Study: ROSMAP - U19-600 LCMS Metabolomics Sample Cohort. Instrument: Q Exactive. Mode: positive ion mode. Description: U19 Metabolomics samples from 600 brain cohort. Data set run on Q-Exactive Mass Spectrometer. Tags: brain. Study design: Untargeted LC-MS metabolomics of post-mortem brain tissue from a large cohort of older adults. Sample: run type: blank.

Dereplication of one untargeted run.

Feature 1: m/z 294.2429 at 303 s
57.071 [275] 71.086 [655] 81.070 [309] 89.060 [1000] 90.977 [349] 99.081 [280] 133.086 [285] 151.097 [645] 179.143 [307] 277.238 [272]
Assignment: Ion formula C18H32NO2+; adduct and structure open.
Assigned peaks: 57.071 C4H9+; 71.086 C5H11+; 81.070 C6H9+; 99.081 C6H11O+; 179.143 C12H19O+

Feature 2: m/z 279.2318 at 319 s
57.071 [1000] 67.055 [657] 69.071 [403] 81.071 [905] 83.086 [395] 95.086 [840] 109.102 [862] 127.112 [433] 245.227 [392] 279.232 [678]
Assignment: Ion formula C18H31O2+; adduct and structure open. Likely class: Fatty Acyls.
Assigned peaks: 57.071 C4H9+; 67.055 C5H7+; 69.071 C5H9+; 81.071 C6H9+; 83.086 C6H11+; 95.086 C7H11+; 109.102 C8H13+; 127.112 C8H15O+; 279.232 C18H31O2+ precursor

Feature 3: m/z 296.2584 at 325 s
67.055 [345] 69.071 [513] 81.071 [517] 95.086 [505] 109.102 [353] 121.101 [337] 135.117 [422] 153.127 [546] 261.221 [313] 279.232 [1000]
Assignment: Ion formula C18H34NO2+; adduct and structure open.
Assigned peaks: 67.055 C5H7+; 69.071 C5H9+; 81.071 C6H9+; 95.086 C7H11+; 109.102 C8H13+; 121.101 C9H13+; 135.117 C10H15+; 153.127 C10H17O+; 261.221 C18H29O+ (H2O + NH3 lost); 279.232 C18H31O2+ (NH3 lost)

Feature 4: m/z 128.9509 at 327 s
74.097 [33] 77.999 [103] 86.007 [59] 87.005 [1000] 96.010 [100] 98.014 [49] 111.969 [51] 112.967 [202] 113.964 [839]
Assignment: Unassigned.

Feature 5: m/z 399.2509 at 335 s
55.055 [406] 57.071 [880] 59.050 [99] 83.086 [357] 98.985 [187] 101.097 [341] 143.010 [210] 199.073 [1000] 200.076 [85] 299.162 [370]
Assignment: Tri(butoxyethyl)phosphate, CCCCOCCOP(=O)(OCCOCCCC)OCCOCCCC; C18H39O7P, [M+H]+. No standard was run.
Assigned peaks: 55.055 C4H7+; 57.071 C4H9+ (piece *CCCC); 59.050 C3H7O+; 83.086 C6H11+; 98.985 H4O4P+; 101.097 C6H13O+ (piece *CCOCCCC); 143.010 C2H8O5P+; 199.073 C6H16O5P+; 299.162 C12H28O6P+ (piece *OP(=O)(OCCOCCCC)OCCOCCCC)
Ranked candidates for C18H39O7P [M+H]+: Tri(butoxyethyl)phosphate, CCCCOCCOP(=O)(OCCOCCCC)OCCOCCCC (97%); something else (3%)

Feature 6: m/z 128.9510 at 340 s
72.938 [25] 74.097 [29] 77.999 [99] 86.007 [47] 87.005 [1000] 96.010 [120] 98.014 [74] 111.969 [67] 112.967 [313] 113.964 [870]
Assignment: Not annotated.

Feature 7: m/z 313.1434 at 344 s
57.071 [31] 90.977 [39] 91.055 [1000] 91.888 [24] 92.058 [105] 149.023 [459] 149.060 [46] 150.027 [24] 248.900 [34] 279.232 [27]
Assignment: [M+H]+ of C19H20O4: Benzyl butyl phthalate, CCCCOC(=O)c1ccccc1C(=O)OCc1ccccc1, or an isomer much like it. Likely class: Benzene and substituted derivatives.
Assigned peaks: 91.055 C7H7+; 149.023 C8H5O3+; 149.060 C9H9O2+
Ranked candidates for C19H20O4 [M+H]+: Benzyl butyl phthalate, CCCCOC(=O)c1ccccc1C(=O)OCc1ccccc1 (94%); something else (6%)

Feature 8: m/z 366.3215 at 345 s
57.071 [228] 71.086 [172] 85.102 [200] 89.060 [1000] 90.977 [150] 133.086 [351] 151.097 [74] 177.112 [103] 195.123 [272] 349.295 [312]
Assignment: Likely formula C19H40O5 ([M+NH4]+, ion C19H44NO5+). Likely class: Organooxygen compounds.
Assigned peaks: 57.071 C4H9+; 71.086 C5H11+; 85.102 C6H13+; 151.097 C6H15O4+; 195.123 C8H19O5+; 349.295 C19H41O5+ (NH3 lost)
Ranked candidates for C19H40O5 [M+NH4]+: 2-[2-[2-(2-undecoxyethoxy)ethoxy]ethoxy]ethanol, CCCCCCCCCCCOCCOCCOCCOCCO (49%); something else (51%)

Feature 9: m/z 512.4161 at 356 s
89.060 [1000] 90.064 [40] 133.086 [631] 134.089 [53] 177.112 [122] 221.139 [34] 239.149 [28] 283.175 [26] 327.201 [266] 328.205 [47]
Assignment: Likely formula C26H54O8 ([M+NH4]+, ion C26H58NO8+). Likely class: Organooxygen compounds.
Assigned peaks: 89.060 C4H9O2+; 133.086 C6H13O3+; 177.112 C8H17O4+; 327.201 C14H31O8+
Ranked candidates for C26H54O8 [M+NH4]+: Dodecylheptaglycol, CCCCCCCCCCCCOCCOCCOCCOCCOCCOCCOCCO (30%); CCCCCCCCCCC(C)OCCOCCOCCOCCOCCOCCOCCO (in silico) (5%); something else (65%)

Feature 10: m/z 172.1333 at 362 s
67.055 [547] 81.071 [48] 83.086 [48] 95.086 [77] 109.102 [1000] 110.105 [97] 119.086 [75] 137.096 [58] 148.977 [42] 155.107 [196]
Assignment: Likely formula C9H14O2 ([M+NH4]+, ion C9H18NO2+).
Assigned peaks: 67.055 C5H7+; 81.071 C6H9+ (C3H9NO2 lost); 83.086 C6H11+ (C3H7NO2 lost); 95.086 C7H11+ (C2H7NO2 lost); 109.102 C8H13+ (CH5NO2 lost); 119.086 C9H11+ (2 H2O + NH3 lost); 137.096 C9H13O+ (H2O + NH3 lost); 155.107 C9H15O2+ (NH3 lost)

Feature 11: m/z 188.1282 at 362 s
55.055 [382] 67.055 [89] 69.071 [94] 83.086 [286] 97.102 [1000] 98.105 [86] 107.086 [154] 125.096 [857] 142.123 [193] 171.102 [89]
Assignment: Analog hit: Azelaic acid | O=C(O)CCCCCCCC(=O)O | [M+H]+ | delta -0.9840 | +HN -O. Ion C9H18NO3+, neutral C9H17NO3. Probably O replaced by NH (such as acid to amide); the site is not known. Treat the relationship as a lead only.
Assigned peaks: 55.055 C4H7+; 67.055 C5H7+; 69.071 C5H9+; 83.086 C6H11+; 97.102 C7H13+ (C2H5NO3 lost); 107.086 C8H11+ (CH7NO3 lost); 125.096 C8H13O+ (CH5NO2 lost); 142.123 C8H16NO+ (CH2O2 lost); 171.102 C9H15O3+ (NH3 lost)

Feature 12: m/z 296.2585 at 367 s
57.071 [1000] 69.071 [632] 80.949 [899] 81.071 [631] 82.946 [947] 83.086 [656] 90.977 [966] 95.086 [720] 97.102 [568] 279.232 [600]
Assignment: Ion formula C18H34NO2+; adduct and structure open.
Assigned peaks: 57.071 C4H9+; 69.071 C5H9+; 81.071 C6H9+; 83.086 C6H11+; 95.086 C7H11+; 97.102 C7H13+; 279.232 C18H31O2+ (NH3 lost)

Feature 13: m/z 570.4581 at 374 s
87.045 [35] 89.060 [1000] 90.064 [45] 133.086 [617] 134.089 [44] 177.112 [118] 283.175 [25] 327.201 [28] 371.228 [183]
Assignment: Likely formula C29H60O9 ([M+NH4]+, ion C29H64NO9+). Likely class: Organooxygen compounds.
Assigned peaks: 89.060 C4H9O2+; 133.086 C6H13O3+; 177.112 C8H17O4+; 371.228 C16H35O9+
Ranked candidates for C29H60O9 [M+NH4]+: CCCCCCCCCCCC(C)OCCOCCOCCOCCOCCOCCOCCOCCO (26%); CCCCCCCCCCCCCOCCOCCOCCOCCOCCOCCOCCOCCO (14%); CCCCCCCCCCC(CC)OCCOCCOCCOCCOCCOCCOCCOCCO (in silico) (4%); CCCCCCC(CCCCCC)OCCOCCOCCOCCOCCOCCOCCOCCO (in silico) (3%); something else (53%)

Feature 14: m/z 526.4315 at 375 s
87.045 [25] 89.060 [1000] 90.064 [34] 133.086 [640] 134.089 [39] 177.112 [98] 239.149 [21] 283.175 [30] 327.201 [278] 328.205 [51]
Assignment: Likely formula C27H56O8 ([M+NH4]+, ion C27H60NO8+). Likely class: Organooxygen compounds.
Assigned peaks: 327.201 C14H31O8+
Ranked candidates for C27H56O8 [M+NH4]+: CCCCCCCCCCCCCOCCOCCOCCOCCOCCOCCOCCO (19%); CCCCCCCCCCCC(C)OCCOCCOCCOCCOCCOCCOCCO (in silico) (10%); something else (71%)

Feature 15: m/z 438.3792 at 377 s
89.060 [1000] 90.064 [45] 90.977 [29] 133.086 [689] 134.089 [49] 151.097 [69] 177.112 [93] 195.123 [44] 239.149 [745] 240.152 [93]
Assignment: Likely formula C23H48O6 ([M+NH4]+, ion C23H52NO6+). Likely class: Organooxygen compounds.
Assigned peaks: 151.097 C6H15O4+; 195.123 C8H19O5+; 239.149 C10H23O6+
Ranked candidates for C23H48O6 [M+NH4]+: 2-[2-[2-[2-(2-tridecoxyethoxy)ethoxy]ethoxy]ethoxy]ethanol, CCCCCCCCCCCCCOCCOCCOCCOCCOCCO (13%); CCCCCCCCCCCC(C)OCCOCCOCCOCCOCCO (in silico) (8%); CCCCCCCC(CCCCC)OCCOCCOCCOCCOCCO (3%); something else (76%)

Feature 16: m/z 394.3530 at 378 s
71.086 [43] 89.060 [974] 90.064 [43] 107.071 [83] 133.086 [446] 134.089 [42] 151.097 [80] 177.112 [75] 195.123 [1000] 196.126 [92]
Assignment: Likely formula C21H44O5 ([M+NH4]+, ion C21H48NO5+). Likely class: Organooxygen compounds.
Assigned peaks: 71.086 C5H11+; 107.071 C4H11O3+; 151.097 C6H15O4+; 195.123 C8H19O5+
Ranked candidates for C21H44O5 [M+NH4]+: 2-[2-[2-(2-tridecoxyethoxy)ethoxy]ethoxy]ethanol, CCCCCCCCCCCCCOCCOCCOCCOCCO (13%); 2-[2-[2-(2-tridecan-7-yloxyethoxy)ethoxy]ethoxy]ethanol, CCCCCCC(CCCCCC)OCCOCCOCCOCCO (6%); CCCCCCCCCCCC(C)OCCOCCOCCOCCO (in silico) (4%); something else (77%)

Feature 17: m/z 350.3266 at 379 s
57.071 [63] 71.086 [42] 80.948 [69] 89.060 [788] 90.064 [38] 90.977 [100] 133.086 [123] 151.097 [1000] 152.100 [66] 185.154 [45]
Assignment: Likely formula C19H40O4 ([M+NH4]+, ion C19H44NO4+). Likely class: Organooxygen compounds.
Assigned peaks: 57.071 C4H9+; 71.086 C5H11+; 151.097 C6H15O4+; 185.154 C11H21O2+
Ranked candidates for C19H40O4 [M+NH4]+: 2-[2-(2-tridecoxyethoxy)ethoxy]ethanol, CCCCCCCCCCCCCOCCOCCOCCO (50%); 2-[2-(2-tridecan-2-yloxyethoxy)ethoxy]ethanol, CCCCCCCCCCCC(C)OCCOCCOCCO (9%); something else (41%)

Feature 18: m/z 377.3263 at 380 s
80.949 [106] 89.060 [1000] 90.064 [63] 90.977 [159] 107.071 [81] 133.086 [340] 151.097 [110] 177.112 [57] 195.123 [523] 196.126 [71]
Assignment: Likely formula C21H44O5 ([M+H]+, ion C21H45O5+). Likely class: Organooxygen compounds.
Assigned peaks: 107.071 C4H11O3+; 151.097 C6H15O4+; 195.123 C8H19O5+
Ranked candidates for C21H44O5 [M+H]+: 2-[2-[2-(2-tridecoxyethoxy)ethoxy]ethoxy]ethanol, CCCCCCCCCCCCCOCCOCCOCCOCCO (46%); 2-[2-[2-[2-(11-methyldodecoxy)ethoxy]ethoxy]ethoxy]ethanol, CC(C)CCCCCCCCCCOCCOCCOCCOCCO (3%); something else (51%)

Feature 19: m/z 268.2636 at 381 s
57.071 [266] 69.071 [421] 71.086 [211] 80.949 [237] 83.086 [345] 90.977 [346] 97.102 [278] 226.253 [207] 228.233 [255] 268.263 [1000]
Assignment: Ion formula C17H34NO+; adduct and structure open.
Assigned peaks: 57.071 C4H9+; 69.071 C5H9+; 71.086 C5H11+; 83.086 C6H11+; 97.102 C7H13+; 226.253 C15H32N+ (C2H2O lost); 228.233 C14H30NO+ (C3H4 lost); 268.263 C17H34NO+ precursor

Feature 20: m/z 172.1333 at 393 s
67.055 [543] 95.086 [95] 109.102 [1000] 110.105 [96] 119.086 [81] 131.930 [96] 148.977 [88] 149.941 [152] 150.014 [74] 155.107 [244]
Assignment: Likely formula C9H14O2 ([M+NH4]+, ion C9H18NO2+).
Assigned peaks: 67.055 C5H7+; 95.086 C7H11+ (C2H7NO2 lost); 109.102 C8H13+ (CH5NO2 lost); 119.086 C9H11+ (2 H2O + NH3 lost); 155.107 C9H15O2+ (NH3 lost)
